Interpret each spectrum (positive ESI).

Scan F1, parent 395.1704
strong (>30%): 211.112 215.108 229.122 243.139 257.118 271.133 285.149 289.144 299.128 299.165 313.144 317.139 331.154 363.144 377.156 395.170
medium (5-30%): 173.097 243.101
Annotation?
Ion C20H27O8+, likely [M+H]+ of C20H26O8; structure open. RT = 6.5 min.
Peak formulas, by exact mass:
  173.097 C12H13O+
  211.112 C15H15O+
  229.122 C15H17O2+
  243.101 C15H15O3+
  243.139 C16H19O2+
  257.118 C16H17O3+
  271.133 C17H19O3+
  285.149 C18H21O3+
  289.144 C17H21O4+
  299.128 C18H19O4+
  299.165 C19H23O3+
  313.144 C19H21O4+
  317.139 C18H21O5+
  331.154 C19H23O5+
  363.144 C19H23O7+
  395.170 C20H27O8+ precursor

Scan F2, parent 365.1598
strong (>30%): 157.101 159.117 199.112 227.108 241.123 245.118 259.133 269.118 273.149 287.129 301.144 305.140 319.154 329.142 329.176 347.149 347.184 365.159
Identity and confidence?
Ion formula C19H25O7+; adduct and structure open. RT = 6.5 min.
Peak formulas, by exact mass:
  157.101 C12H13+
  159.117 C12H15+
  199.112 C14H15O+
  227.108 C15H15O2+
  241.123 C16H17O2+
  245.118 C15H17O3+
  259.133 C16H19O3+
  269.118 C17H17O3+
  273.149 C17H21O3+
  287.129 C17H19O4+
  301.144 C18H21O4+
  319.154 C18H23O5+
  347.149 C19H23O6+
  365.159 C19H25O7+ precursor

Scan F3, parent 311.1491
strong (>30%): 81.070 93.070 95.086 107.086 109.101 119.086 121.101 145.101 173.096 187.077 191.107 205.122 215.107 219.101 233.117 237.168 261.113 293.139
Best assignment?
Ion formula C16H23O6+; adduct and structure open. RT = 6.5 min.
Peak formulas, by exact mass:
  81.070 C6H9+
  93.070 C7H9+
  95.086 C7H11+
  107.086 C8H11+
  109.101 C8H13+
  119.086 C9H11+
  121.101 C9H13+
  145.101 C11H13+
  173.096 C12H13O+
  191.107 C12H15O2+
  205.122 C13H17O2+
  215.107 C14H15O2+
  219.101 C13H15O3+
  233.117 C14H17O3+
  261.113 C15H17O4+
  293.139 C16H21O5+

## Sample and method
Source given for the study: environmental samples
Acquired on: Q Exactive
Study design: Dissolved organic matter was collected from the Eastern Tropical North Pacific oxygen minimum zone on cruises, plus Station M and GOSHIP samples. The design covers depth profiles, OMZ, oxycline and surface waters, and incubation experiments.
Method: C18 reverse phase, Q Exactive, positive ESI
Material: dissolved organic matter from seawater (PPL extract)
Extract: solid phase extraction (PPL), methanol
Project: Lab ETNP 2017 and 2018
